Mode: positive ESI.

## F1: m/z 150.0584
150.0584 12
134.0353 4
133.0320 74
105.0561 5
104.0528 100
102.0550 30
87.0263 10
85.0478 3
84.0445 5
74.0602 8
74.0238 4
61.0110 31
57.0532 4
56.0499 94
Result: Putatively Methionine (C5H11NO2S, [M+H]+): OC(=O)C(N)CCSC. It comes off at 17 s.

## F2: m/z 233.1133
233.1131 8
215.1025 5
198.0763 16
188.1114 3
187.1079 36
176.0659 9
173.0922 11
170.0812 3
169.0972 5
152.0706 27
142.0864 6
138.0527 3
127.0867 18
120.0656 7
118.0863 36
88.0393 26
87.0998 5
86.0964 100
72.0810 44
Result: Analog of aspartylleucine (CC(C)CC(NC(=O)C(N)CC(=O)O)C(=O)O); mass difference -14.0157, -CH2. (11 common, 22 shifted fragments) Likely C9H16N2O5, observed as [M+H]+. Likely change: one CH2 fewer (demethylated form or lower homolog). Treat the relationship as a lead only. It comes off at 22 s.

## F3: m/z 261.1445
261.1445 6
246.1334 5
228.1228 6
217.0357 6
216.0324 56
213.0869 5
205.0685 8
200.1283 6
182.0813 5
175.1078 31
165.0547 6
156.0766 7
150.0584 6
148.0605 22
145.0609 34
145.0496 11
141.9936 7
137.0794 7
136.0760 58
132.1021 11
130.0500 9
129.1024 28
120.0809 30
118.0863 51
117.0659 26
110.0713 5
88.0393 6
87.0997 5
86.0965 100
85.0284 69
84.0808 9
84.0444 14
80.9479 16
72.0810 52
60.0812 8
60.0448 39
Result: Composition C11H21N2O5+; not identified further. Likely class: Carboxylic acids and derivatives. May be an in-source fragment. Confidence 1.00. It comes off at 24 s.

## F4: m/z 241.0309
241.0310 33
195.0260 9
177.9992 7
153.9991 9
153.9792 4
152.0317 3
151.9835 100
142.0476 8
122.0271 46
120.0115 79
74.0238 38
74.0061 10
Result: [M+H]+ of Cystine (C6H12N2O4S2); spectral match. O=C(O)C(N)CSSCC(N)C(=O)O. It comes off at 18 s.

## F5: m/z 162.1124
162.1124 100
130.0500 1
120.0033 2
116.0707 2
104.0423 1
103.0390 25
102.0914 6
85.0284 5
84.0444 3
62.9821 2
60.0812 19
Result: Composition C7H16NO3+; not identified further. Confidence 1.00. It comes off at 16 s.

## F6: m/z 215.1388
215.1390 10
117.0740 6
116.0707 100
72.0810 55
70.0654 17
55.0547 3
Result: [M+H]+ of Valylproline (C10H18N2O3); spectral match. CC(C)C(N)C(=O)N1CCCC1C(=O)O. It comes off at 34 s.

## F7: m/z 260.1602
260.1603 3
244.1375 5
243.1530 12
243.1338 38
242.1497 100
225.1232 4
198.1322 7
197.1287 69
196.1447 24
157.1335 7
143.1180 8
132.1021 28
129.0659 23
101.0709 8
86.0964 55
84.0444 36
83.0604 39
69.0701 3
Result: C11H22N3O4+; most likely C11H21N3O4 as [M+H]+. No structure assigned. Likely class: Carboxylic acids and derivatives. Confidence 1.00. It comes off at 32 s.
Structure candidates for C11H21N3O4 [M+H]+, most likely first: Gln-Ile, CCC(C)C(NC(=O)C(N)CCC(N)=O)C(=O)O: 10%; Gln-Leu, CC(C)CC(NC(=O)C(N)CCC(N)=O)C(=O)O: 6%; something else: 84%

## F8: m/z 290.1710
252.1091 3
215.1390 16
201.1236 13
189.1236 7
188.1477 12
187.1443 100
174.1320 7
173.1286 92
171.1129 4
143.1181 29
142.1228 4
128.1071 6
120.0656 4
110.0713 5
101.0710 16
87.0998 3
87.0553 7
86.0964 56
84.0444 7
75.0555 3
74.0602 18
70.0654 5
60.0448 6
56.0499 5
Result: C12H24N3O5+; most likely C12H23N3O5 as [M+H]+. No structure assigned. Confidence 0.95. It comes off at 31 s.
Structure candidates for C12H23N3O5 [M+H]+, most likely first: Leu-Ser-Ala, CC(C)CC(N)C(=O)NC(CO)C(=O)NC(C)C(=O)O: 16%; Ile-Ser-Ala, CCC(C)C(N)C(=O)NC(CO)C(=O)NC(C)C(=O)O: 5%; something else: 79%

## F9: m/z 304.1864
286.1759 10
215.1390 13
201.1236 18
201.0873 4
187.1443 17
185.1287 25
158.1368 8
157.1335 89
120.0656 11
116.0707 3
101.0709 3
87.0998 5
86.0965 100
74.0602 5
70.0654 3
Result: C13H26N3O5+; most likely C13H25N3O5 as [M+H]+. No structure assigned. Confidence 0.98. It comes off at 33 s.

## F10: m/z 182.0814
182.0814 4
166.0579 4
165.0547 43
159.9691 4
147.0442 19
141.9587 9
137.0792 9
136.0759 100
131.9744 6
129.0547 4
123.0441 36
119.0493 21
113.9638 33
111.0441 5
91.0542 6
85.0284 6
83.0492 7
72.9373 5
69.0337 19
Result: [M+H]+ of C9H11NO3. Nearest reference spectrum Tyrosine, NC(Cc1ccc(O)cc1)C(=O)O; the fit is partial, so an isomer is as likely. It comes off at 28 s.

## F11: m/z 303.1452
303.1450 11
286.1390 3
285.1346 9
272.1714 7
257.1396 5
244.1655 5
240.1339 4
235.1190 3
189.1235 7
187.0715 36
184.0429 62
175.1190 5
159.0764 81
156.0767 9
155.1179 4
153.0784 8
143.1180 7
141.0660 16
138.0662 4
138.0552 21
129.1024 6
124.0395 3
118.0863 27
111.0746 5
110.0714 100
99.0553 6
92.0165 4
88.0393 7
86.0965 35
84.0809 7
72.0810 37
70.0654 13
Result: C15H19N4O3+; most likely C15H18N4O3 as [M+H]+. No structure assigned. Confidence 0.98. It comes off at 27 s.
Structure candidates for C15H18N4O3 [M+H]+, most likely first: Histidinyl-Phenylalanine, NC(Cc1cnc[nH]1)C(=O)NC(Cc1ccccc1)C(=O)O: 23%; something else: 77%

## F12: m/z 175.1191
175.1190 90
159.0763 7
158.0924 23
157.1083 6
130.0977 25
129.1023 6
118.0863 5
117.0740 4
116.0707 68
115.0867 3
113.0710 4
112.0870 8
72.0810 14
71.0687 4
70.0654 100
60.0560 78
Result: [M+H]+ of Arginine (C6H14N4O2); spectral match. C(CCNC(=N)N)C(N)C(=O)O. It comes off at 24 s.

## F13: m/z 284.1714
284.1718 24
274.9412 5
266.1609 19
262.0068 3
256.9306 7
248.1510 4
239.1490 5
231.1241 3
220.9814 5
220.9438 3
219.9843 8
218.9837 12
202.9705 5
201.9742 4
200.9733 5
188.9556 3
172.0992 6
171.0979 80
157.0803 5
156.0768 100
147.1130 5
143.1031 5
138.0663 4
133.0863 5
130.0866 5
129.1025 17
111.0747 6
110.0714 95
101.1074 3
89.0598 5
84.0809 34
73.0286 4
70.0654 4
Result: C12H22N5O3+; most likely C12H21N5O3 as [M+H]+. No structure assigned. Confidence 0.93. It comes off at 12 s.
Structure candidates for C12H21N5O3 [M+H]+, most likely first: Histidinyl-Lysine, NCCCCC(NC(=O)C(N)Cc1c[nH]cn1)C(=O)O: 28%; lysylhistidine, NCCCCC(N)C(=O)NC(Cc1cnc[nH]1)C(=O)O: 8%; something else: 64%

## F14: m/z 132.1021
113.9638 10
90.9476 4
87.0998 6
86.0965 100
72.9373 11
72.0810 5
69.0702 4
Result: C6H14NO2+; most likely C6H13NO2 as [M+H]+. No structure assigned. Confidence 0.99. It comes off at 6 s.
Structure candidates for C6H13NO2 [M+H]+, most likely first: Leucine, CC(C)CC(N)C(=O)O: 29%; Isoleucine, CCC(C)C(N)C(=O)O: 12%; Norleucine, CCCCC(N)C(=O)O: 5%; something else: 54%

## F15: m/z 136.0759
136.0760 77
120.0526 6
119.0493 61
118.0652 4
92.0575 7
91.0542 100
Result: Composition C8H10NO+; not identified further. May be an in-source fragment. Confidence 1.00. It comes off at 20 s.

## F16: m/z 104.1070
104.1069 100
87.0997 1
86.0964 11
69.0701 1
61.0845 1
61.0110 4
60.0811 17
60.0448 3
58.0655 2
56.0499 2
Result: Composition C5H14NO+; not identified further. Confidence 1.00. It comes off at 15 s.

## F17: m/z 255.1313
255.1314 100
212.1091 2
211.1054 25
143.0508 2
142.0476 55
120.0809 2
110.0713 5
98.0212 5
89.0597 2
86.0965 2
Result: C10H20N2NaO4+; most likely C10H20N2O4 as [M+Na]+. No structure assigned. Likely class: Carboxylic acids and derivatives. Confidence 0.97. It comes off at 33 s.
Structure candidates for C10H20N2O4 [M+Na]+, most likely first: Thr-Ile, CCC(C)C(NC(=O)C(N)C(C)O)C(=O)O: 14%; Threonylleucine, CC(C)CC(NC(=O)C(N)C(C)O)C(=O)O: 7%; something else: 79%

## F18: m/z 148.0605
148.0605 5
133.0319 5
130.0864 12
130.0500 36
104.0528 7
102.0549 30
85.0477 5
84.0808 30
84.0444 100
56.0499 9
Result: C5H9NO4, seen as [M+H]+. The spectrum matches glutamic acid, NC(CCC(=O)O)C(=O)O (MSI level 2). It comes off at 15 s.

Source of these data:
Organism: Homo sapiens
Instrument: Q Exactive
Study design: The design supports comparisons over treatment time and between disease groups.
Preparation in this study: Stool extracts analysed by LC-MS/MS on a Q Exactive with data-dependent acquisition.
Time: week 0
Clinical group: Crohn's disease
Material: feces
Study: Untargeted Metabolomics Samples UCSD
MassIVE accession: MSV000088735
